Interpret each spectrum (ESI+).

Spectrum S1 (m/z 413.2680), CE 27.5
	345.2057  1000 <C21H29O4+>
	69.0706  256 <C5H9+>
	223.0962  247 <C12H15O4+>
	205.0859  225 <C12H13O3+>
	287.1639  200 <C18H23O3+>
	237.1116  124 <C13H17O4+>
	289.1432  107 <C17H21O4+>
	346.2090  93
	219.1018  91 <C13H15O3+>
	261.1112  81
	93.0703  80 <C7H9+>
	135.1168  69 <C10H15+>
	327.1958  69 <C21H27O3+>
	165.0547  54 <C9H9O3+>
	177.0907  50 <C11H13O2+>
	107.0859  43 <C8H11+>
	211.0958  43 <C11H15O4+>
	271.1323  43 <C17H19O3+>
Interpretation: Ion formula C26H37O4+; adduct and structure open.

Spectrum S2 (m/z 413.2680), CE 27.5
	165.0546  1000 <C9H9O3+>
	223.0963  946 <C12H15O4+>
	287.1640  718 <C18H23O3+>
	205.0857  623 <C12H13O3+>
	69.0706  493 <C5H9+>
	221.1168  475 <C13H17O3+>
	395.2578  416 <C26H35O3+>
	123.1170  391 <C9H15+>
	343.2265  370 <C22H31O3+>
	413.2678  367 <C26H37O4+ (precursor)>
	345.2053  320 <C21H29O4+>
	135.1167  284 <C10H15+>
	327.1955  201 <C21H27O3+>
	107.0858  200 <C8H11+>
	273.1484  158 <C17H21O3+>
	93.0702  151 <C7H9+>
	81.0704  136 <C6H9+>
	113.0962  133 <C7H13O+>
Interpretation: Ion formula C26H37O4+; adduct and structure open.

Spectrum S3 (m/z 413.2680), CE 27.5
	345.2057  1000 <C21H29O4+>
	205.0858  281 <C12H13O3+>
	69.0706  271 <C5H9+>
	287.1637  250 <C18H23O3+>
	223.0961  233 <C12H15O4+>
	219.1015  215 <C13H15O3+>
	237.1120  176 <C13H17O4+>
	289.1433  113 <C17H21O4+>
	261.1120  83 <C15H17O4+>
	327.1949  82 <C21H27O3+>
	177.0910  72 <C11H13O2+>
	179.0702  69 <C10H11O3+>
	271.1332  67 <C17H19O3+>
	93.0703  66 <C7H9+>
	165.0547  57 <C9H9O3+>
	135.1167  54 <C10H15+>
	191.0702  53 <C11H11O3+>
	191.1065  48 <C12H15O2+>
Interpretation: Ion formula C26H37O4+; adduct and structure open.

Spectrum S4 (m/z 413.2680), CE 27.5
	217.0857  1000 <C13H13O3+>
	357.2054  744 <C22H29O4+>
	291.1586  678 <C17H23O4+>
	235.0961  578 <C13H15O4+>
	123.1169  148 <C9H15+>
	413.2679  130 <C26H37O4+ (precursor)>
	175.0752  120 <C11H11O2+>
	189.0907  119 <C12H13O2+>
	273.1481  93 <C17H21O3+>
	223.0961  80 <C12H15O4+>
	81.0704  66 <C6H9+>
	205.0857  66 <C12H13O3+>
	135.0803  60 <C9H11O+>
	149.0960  58 <C10H13O+>
	135.1167  57 <C10H15+>
	161.0960  52 <C11H13O+>
	107.0857  50 <C8H11+>
	93.0703  44 <C7H9+>
Interpretation: Tentative composition C26H37O4+.

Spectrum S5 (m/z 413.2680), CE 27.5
	223.0962  1000 <C12H15O4+>
	287.1637  843 <C18H23O3+>
	165.0545  808 <C9H9O3+>
	205.0857  767 <C12H13O3+>
	345.2054  669 <C21H29O4+>
	69.0705  322 <C5H9+>
	135.1167  285 <C10H15+>
	107.0857  174 <C8H11+>
	177.0909  160 <C11H13O2+>
	221.1169  148 <C13H17O3+>
	357.2050  140 <C22H29O4+>
	93.0702  128 <C7H9+>
	123.1170  105 <C9H15+>
	153.0541  90 <C8H9O3+>
	413.2674  75 <C26H37O4+ (precursor)>
	163.0751  74 <C10H11O2+>
	179.0696  70 <C10H11O3+>
	159.0806  62 <C11H11O+>
Interpretation: Ion formula C26H37O4+; adduct and structure open.

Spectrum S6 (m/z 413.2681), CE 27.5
	223.0963  1000 <C12H15O4+>
	165.0546  791 <C9H9O3+>
	287.1639  722 <C18H23O3+>
	205.0858  654 <C12H13O3+>
	345.2057  514 <C21H29O4+>
	135.1168  251 <C10H15+>
	69.0706  230 <C5H9+>
	107.0858  161 <C8H11+>
	93.0703  139 <C7H9+>
	177.0910  137 <C11H13O2+>
	221.1171  129 <C13H17O3+>
	123.1169  109 <C9H15+>
	357.2056  97 <C22H29O4+>
	163.0752  84 <C10H11O2+>
	159.0800  57 <C11H11O+>
	153.0545  55 <C8H9O3+>
	162.0677  54
	211.0967  52 <C11H15O4+>
Interpretation: Ion formula C26H37O4+; adduct and structure open.

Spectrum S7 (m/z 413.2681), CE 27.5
	223.0962  1000 <C12H15O4+>
	287.1639  961 <C18H23O3+>
	165.0546  751 <C9H9O3+>
	345.2056  750 <C21H29O4+>
	205.0857  741 <C12H13O3+>
	69.0706  367 <C5H9+>
	135.1167  298 <C10H15+>
	107.0858  165 <C8H11+>
	177.0908  158 <C11H13O2+>
	221.1170  148 <C13H17O3+>
	357.2055  147 <C22H29O4+>
	93.0703  140 <C7H9+>
	123.1169  127 <C9H15+>
	163.0751  102 <C10H11O2+>
	179.0704  92 <C10H11O3+>
	153.0546  85 <C8H9O3+>
	219.1006  73
	413.2694  69 <C26H37O4+ (precursor)>
Interpretation: Ion formula C26H37O4+; adduct and structure open.

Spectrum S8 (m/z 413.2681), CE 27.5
	223.0963  1000 <C12H15O4+>
	287.1639  778 <C18H23O3+>
	165.0547  762 <C9H9O3+>
	205.0858  641 <C12H13O3+>
	345.2059  495 <C21H29O4+>
	69.0706  265 <C5H9+>
	135.1167  255 <C10H15+>
	107.0857  151 <C8H11+>
	123.1170  131 <C9H15+>
	177.0908  129 <C11H13O2+>
	221.1170  118 <C13H17O3+>
	357.2049  118
	93.0703  98 <C7H9+>
	163.0753  81 <C10H11O2+>
	153.0547  53 <C8H9O3+>
	211.0958  46 <C11H15O4+>
	149.0967  43 <C10H13O+>
	291.1606  43 <C17H23O4+>
Interpretation: Ion formula C26H37O4+; adduct and structure open.

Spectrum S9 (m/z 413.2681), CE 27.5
	223.0962  1000 <C12H15O4+>
	165.0546  583 <C9H9O3+>
	205.0858  560 <C12H13O3+>
	287.1638  435 <C18H23O3+>
	345.2054  314 <C21H29O4+>
	69.0706  224 <C5H9+>
	221.1171  193 <C13H17O3+>
	177.0909  126 <C11H13O2+>
	135.1167  104 <C10H15+>
	123.1169  96 <C9H15+>
	343.2263  89 <C22H31O3+>
	163.0752  72 <C10H11O2+>
	413.2679  70 <C26H37O4+ (precursor)>
	357.2057  60 <C22H29O4+>
	291.1588  57 <C17H23O4+>
	107.0858  56 <C8H11+>
	93.0703  53 <C7H9+>
	159.0805  43 <C11H11O+>
Interpretation: Ion formula C26H37O4+; adduct and structure open.

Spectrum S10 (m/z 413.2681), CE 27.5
	345.2057  1000 <C21H29O4+>
	123.1169  832 <C9H15+>
	223.0964  595 <C12H15O4+>
	205.0858  411 <C12H13O3+>
	81.0705  149 <C6H9+>
	165.0547  114 <C9H9O3+>
	69.0706  100 <C5H9+>
	287.1641  78 <C18H23O3+>
	177.0908  76 <C11H13O2+>
	135.1167  71 <C10H15+>
	346.2095  65
	107.0857  46 <C8H11+>
	163.0752  42 <C10H11O2+>
	247.0968  37
	291.1584  37
	327.1943  37
	217.0852  36
	357.2039  31
Interpretation: Ion formula C26H37O4+; adduct and structure open.

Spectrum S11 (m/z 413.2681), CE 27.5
	165.0545  1000 <C9H9O3+>
	223.0961  724 <C12H15O4+>
	287.1637  639 <C18H23O3+>
	221.1170  601 <C13H17O3+>
	205.0857  480 <C12H13O3+>
	413.2680  325 <C26H37O4+ (precursor)>
	69.0706  294 <C5H9+>
	343.2260  280 <C22H31O3+>
	345.2055  265 <C21H29O4+>
	123.1169  213 <C9H15+>
	291.1585  197 <C17H23O4+>
	135.1167  171 <C10H15+>
	177.0908  116 <C11H13O2+>
	107.0857  98 <C8H11+>
	153.0544  91 <C8H9O3+>
	357.2049  90
	93.0703  82 <C7H9+>
	203.0701  74 <C12H11O3+>
Interpretation: Ion formula C26H37O4+; adduct and structure open.

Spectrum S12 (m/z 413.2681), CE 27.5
	345.2057  1000 <C21H29O4+>
	287.1638  574 <C18H23O3+>
	223.0963  550 <C12H15O4+>
	205.0857  487 <C12H13O3+>
	165.0545  456 <C9H9O3+>
	69.0706  374 <C5H9+>
	221.1170  212 <C13H17O3+>
	135.1166  125 <C10H15+>
	237.1119  123 <C13H17O4+>
	219.1012  120 <C13H15O3+>
	177.0907  113 <C11H13O2+>
	413.2676  111 <C26H37O4+ (precursor)>
	93.0704  104 <C7H9+>
	107.0858  104 <C8H11+>
	343.2267  99 <C22H31O3+>
	357.2054  94 <C22H29O4+>
	289.1430  92 <C17H21O4+>
	261.1117  88 <C15H17O4+>
Interpretation: Ion formula C26H37O4+; adduct and structure open.

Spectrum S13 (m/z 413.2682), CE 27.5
	413.2683  1000 <C26H37O4+ (precursor)>
	343.2265  983 <C22H31O3+>
	123.1169  711 <C9H15+>
	221.1170  337 <C13H17O3+>
	287.1640  284 <C18H23O3+>
	137.0596  263 <C8H9O2+>
	165.0546  248 <C9H9O3+>
	135.1168  227 <C10H15+>
	223.0961  211 <C12H15O4+>
	83.0497  209 <C5H7O+>
	81.0705  200 <C6H9+>
	345.2056  165 <C21H29O4+>
	71.0499  138 <C4H7O+>
	205.0860  135 <C12H13O3+>
	107.0858  123 <C8H11+>
	153.0544  121 <C8H9O3+>
	93.0704  115 <C7H9+>
	179.1066  99 <C11H15O2+>
Interpretation: Ion formula C26H37O4+; adduct and structure open.

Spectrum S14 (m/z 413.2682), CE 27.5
	123.1169  1000 <C9H15+>
	223.0963  989 <C12H15O4+>
	165.0545  909 <C9H9O3+>
	345.2056  883 <C21H29O4+>
	287.1639  857 <C18H23O3+>
	205.0858  746 <C12H13O3+>
	69.0706  298 <C5H9+>
	81.0705  274 <C6H9+>
	221.1169  209 <C13H17O3+>
	413.2693  144 <C26H37O4+ (precursor)>
	177.0906  139 <C11H13O2+>
	135.1168  136 <C10H15+>
	357.2055  129 <C22H29O4+>
	107.0860  109 <C8H11+>
	291.1581  102
	163.0753  95 <C10H11O2+>
	343.2268  90 <C22H31O3+>
	70.0327  88
Interpretation: Ion formula C26H37O4+; adduct and structure open.

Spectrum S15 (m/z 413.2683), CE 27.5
	413.2684  1000 <C26H37O4+ (precursor)>
	343.2264  895 <C22H31O3+>
	123.1169  685 <C9H15+>
	221.1169  264 <C13H17O3+>
	137.0595  241 <C8H9O2+>
	83.0497  232 <C5H7O+>
	81.0705  224 <C6H9+>
	135.1168  166 <C10H15+>
	273.0755  163
	109.1014  148 <C8H13+>
	71.0499  139 <C4H7O+>
	329.2109  139 <C21H29O3+>
	153.0545  136 <C8H9O3+>
	95.0859  123 <C7H11+>
	179.0340  118 <C9H7O4+>
	57.0707  116 <C4H9+>
	179.1065  111 <C11H15O2+>
	119.0857  107 <C9H11+>
Interpretation: Ion formula C26H37O4+; adduct and structure open.

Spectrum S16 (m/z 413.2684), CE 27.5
	345.2056  1000 <C21H29O4+>
	287.1639  846 <C18H23O3+>
	165.0546  564 <C9H9O3+>
	223.0961  412 <C12H15O4+>
	205.0858  358 <C12H13O3+>
	69.0706  269 <C5H9+>
	123.1169  222 <C9H15+>
	357.2054  201 <C22H29O4+>
	413.2683  181 <C26H37O4+ (precursor)>
	221.1169  177 <C13H17O3+>
	343.2272  161 <C22H31O3+>
	135.1168  158 <C10H15+>
	261.1118  151 <C15H17O4+>
	179.0701  145 <C10H11O3+>
	93.0704  143 <C7H9+>
	243.1020  123 <C15H15O3+>
	221.0815  109 <C12H13O4+>
	231.1012  99 <C14H15O3+>
Interpretation: Ion formula C26H37O4+; adduct and structure open.

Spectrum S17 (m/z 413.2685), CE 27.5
	223.0964  1000 <C12H15O4+>
	205.0858  747 <C12H13O3+>
	345.2057  722 <C21H29O4+>
	165.0547  645 <C9H9O3+>
	287.1638  573 <C18H23O3+>
	69.0706  322 <C5H9+>
	135.1169  193 <C10H15+>
	123.1173  162 <C9H15+>
	221.1165  162 <C13H17O3+>
	177.0914  126 <C11H13O2+>
	413.2697  122 <C26H37O4+ (precursor)>
	357.2057  114 <C22H29O4+>
	343.2275  90 <C22H31O3+>
	163.0754  87 <C10H11O2+>
	107.0861  86 <C8H11+>
	93.0704  83 <C7H9+>
	219.1020  73 <C13H15O3+>
	153.0549  66 <C8H9O3+>
Interpretation: Ion formula C26H37O4+; adduct and structure open.

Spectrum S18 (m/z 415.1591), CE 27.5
	57.0706  1000 <C4H9+>
	277.1067  812 <C15H17O5+>
	195.0285  698 <C9H7O5+>
	219.0286  611 <C11H7O5+>
	193.0493  411 <C10H9O4+>
	331.1169  384 <C18H19O6+>
	247.0965  371 <C14H15O4+>
	371.0757  368
	319.1178  353 <C17H19O6+>
	205.0494  346 <C11H9O4+>
	151.0388  344 <C8H7O3+>
	361.1282  341 <C19H21O7+>
	85.0289  301 <C4H5O2+>
	153.0182  292 <C7H5O4+>
	177.0184  267 <C9H5O4+>
	379.1370  258
	295.1165  245
	165.0181  244 <C8H5O4+>
Interpretation: C19H27O10+; most likely C19H26O10 as [M+H]+. No structure assigned. Class: Organooxygen compounds.

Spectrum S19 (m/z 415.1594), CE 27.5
	153.0181  1000 <C7H5O4+>
	253.1069  738 <C13H17O5+>
	57.0707  387 <C4H9+>
	127.0390  207 <C6H7O3+>
	85.0653  77 <C5H9O+>
	127.0754  44 <C7H11O2+>
	254.1107  21
Interpretation: C19H27O10+; most likely C19H26O10 as [M+H]+. No structure assigned. Class: Organooxygen compounds.

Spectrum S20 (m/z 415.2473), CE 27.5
	209.0807  1000 <C11H13O4+>
	329.1743  914 <C20H25O4+>
	347.1846  605 <C20H27O5+>
	191.0701  553 <C11H11O3+>
	69.0706  463 <C5H9+>
	415.2445  414 <C25H35O5+ (precursor)>
	121.1013  288 <C9H13+>
	107.0858  221 <C8H11+>
	397.2372  211 <C25H33O4+>
	163.1115  201 <C11H15O+>
	311.1639  176 <C20H23O3+>
	133.1012  161 <C10H13+>
	105.0701  154 <C8H9+>
	93.0704  144 <C7H9+>
	135.1168  141 <C10H15+>
	95.0859  137 <C7H11+>
	145.1012  112 <C11H13+>
	257.0813  103 <C15H13O4+>
Interpretation: Ion formula C25H35O5+; adduct and structure open.

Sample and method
Source given for the study: Hypericum longistylum
Instrument: Q Exactive
Dataset: Reference metabolome of Hypericum longistylum, several tissues, redundant spectra removed
